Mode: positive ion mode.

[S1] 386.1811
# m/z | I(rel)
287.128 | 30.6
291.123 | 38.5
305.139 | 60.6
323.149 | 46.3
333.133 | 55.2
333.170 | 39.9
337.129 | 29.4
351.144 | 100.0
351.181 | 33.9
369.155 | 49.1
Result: C18H28NO8+; most likely C18H24O8 as [M+NH4]+. No structure assigned. RT 5.8 min.
Assigned peaks: 287.128 = C17H19O4+ (CH9NO4 lost); 291.123 = C16H19O5+ (C2H9NO3 lost); 305.139 = C17H21O5+ (CH7NO3 lost); 323.149 = C17H23O6+ (CH5NO2 lost); 333.133 = C18H21O6+ (2 H2O + NH3 lost); 337.129 = C17H21O7+ (CH7NO lost); 351.144 = C18H23O7+ (H2O + NH3 lost); 369.155 = C18H25O8+ (NH3 lost)

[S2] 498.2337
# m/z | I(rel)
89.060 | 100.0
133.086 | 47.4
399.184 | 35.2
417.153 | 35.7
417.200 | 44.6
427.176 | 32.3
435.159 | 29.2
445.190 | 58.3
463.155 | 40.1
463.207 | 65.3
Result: Ion formula C24H36NO10+; adduct and structure open. RT 5.8 min.
Assigned peaks: 89.060 = C4H9O2+; 133.086 = C6H13O3+; 417.200 = C19H31NO9+•; 427.176 = C24H27O7+ (H9NO3 lost)

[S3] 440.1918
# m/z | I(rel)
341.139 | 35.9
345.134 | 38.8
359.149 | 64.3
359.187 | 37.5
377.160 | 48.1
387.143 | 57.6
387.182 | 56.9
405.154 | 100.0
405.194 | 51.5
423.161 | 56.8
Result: C21H30NO9+; most likely C21H26O9 as [M+NH4]+. No structure assigned. RT 5.8 min.
Assigned peaks: 341.139 = C20H21O5+ (CH9NO4 lost); 345.134 = C19H21O6+ (C2H9NO3 lost); 359.149 = C20H23O6+ (CH7NO3 lost); 377.160 = C20H25O7+ (CH5NO2 lost); 387.143 = C21H23O7+ (2 H2O + NH3 lost); 405.154 = C21H25O8+ (H2O + NH3 lost)

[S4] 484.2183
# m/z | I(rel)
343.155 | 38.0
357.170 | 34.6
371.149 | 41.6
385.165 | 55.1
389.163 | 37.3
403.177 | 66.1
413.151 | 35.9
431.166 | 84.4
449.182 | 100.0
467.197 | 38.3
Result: Ion formula C23H34NO10+; adduct and structure open. RT 5.8 min.
Assigned peaks: 343.155 = C20H23O5+; 357.170 = C21H25O5+; 371.149 = C21H23O6+; 385.165 = C22H25O6+ (CH9NO4 lost); 449.182 = C23H29O9+ (H2O + NH3 lost)

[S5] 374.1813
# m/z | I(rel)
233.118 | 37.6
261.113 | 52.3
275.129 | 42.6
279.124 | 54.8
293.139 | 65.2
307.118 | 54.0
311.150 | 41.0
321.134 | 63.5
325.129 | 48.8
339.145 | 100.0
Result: C17H28NO8+; most likely C17H24O8 as [M+NH4]+. No structure assigned. RT 5.8 min.
Assigned peaks: 233.118 = C14H17O3+; 261.113 = C15H17O4+; 275.129 = C16H19O4+ (CH9NO4 lost); 279.124 = C15H19O5+ (C2H9NO3 lost); 293.139 = C16H21O5+ (CH7NO3 lost); 307.118 = C16H19O6+ (CH9NO2 lost); 311.150 = C16H23O6+ (CH5NO2 lost); 321.134 = C17H21O6+ (2 H2O + NH3 lost); 325.129 = C16H21O7+ (CH7NO lost); 339.145 = C17H23O7+ (H2O + NH3 lost)

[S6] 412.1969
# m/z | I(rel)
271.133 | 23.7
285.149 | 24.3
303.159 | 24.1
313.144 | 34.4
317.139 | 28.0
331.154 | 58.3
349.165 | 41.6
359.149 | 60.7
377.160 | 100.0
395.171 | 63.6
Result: C20H30NO8+; most likely C20H26O8 as [M+NH4]+. No structure assigned. RT 5.8 min.
Assigned peaks: 271.133 = C17H19O3+; 285.149 = C18H21O3+; 303.159 = C18H23O4+; 313.144 = C19H21O4+ (CH9NO4 lost); 317.139 = C18H21O5+ (C2H9NO3 lost); 331.154 = C19H23O5+ (CH7NO3 lost); 349.165 = C19H25O6+ (CH5NO2 lost); 359.149 = C20H23O6+ (2 H2O + NH3 lost); 377.160 = C20H25O7+ (H2O + NH3 lost); 395.171 = C20H27O8+ (NH3 lost)

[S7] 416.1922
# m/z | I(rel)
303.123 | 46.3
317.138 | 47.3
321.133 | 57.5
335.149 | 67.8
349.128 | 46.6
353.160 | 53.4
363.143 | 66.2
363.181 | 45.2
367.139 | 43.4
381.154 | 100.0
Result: C19H30NO9+; most likely C19H26O9 as [M+NH4]+. No structure assigned. RT 5.8 min.
Assigned peaks: 303.123 = C17H19O5+; 317.138 = C18H21O5+ (CH9NO4 lost); 321.133 = C17H21O6+ (C2H9NO3 lost); 335.149 = C18H23O6+ (CH7NO3 lost); 349.128 = C18H21O7+ (CH9NO2 lost); 353.160 = C18H25O7+ (CH5NO2 lost); 363.143 = C19H23O7+ (2 H2O + NH3 lost); 367.139 = C18H23O8+ (CH7NO lost); 381.154 = C19H25O8+ (H2O + NH3 lost)

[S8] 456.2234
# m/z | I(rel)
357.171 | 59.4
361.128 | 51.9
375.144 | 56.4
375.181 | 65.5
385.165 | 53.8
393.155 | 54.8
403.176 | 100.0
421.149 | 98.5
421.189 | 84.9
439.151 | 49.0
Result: C22H34NO9+; most likely C22H30O9 as [M+NH4]+. No structure assigned. RT 5.8 min.
Assigned peaks: 357.171 = C21H25O5+ (CH9NO4 lost); 361.128 = C19H21O7+ (C3H13NO2 lost); 375.144 = C20H23O7+ (C2H11NO2 lost); 375.181 = C21H27O6+ (CH7NO3 lost); 385.165 = C22H25O6+ (H9NO3 lost); 393.155 = C20H25O8+ (C2H9NO lost); 403.176 = C22H27O7+ (2 H2O + NH3 lost)

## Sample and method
Source given for the study: environmental samples
Acquired on: Q Exactive
Study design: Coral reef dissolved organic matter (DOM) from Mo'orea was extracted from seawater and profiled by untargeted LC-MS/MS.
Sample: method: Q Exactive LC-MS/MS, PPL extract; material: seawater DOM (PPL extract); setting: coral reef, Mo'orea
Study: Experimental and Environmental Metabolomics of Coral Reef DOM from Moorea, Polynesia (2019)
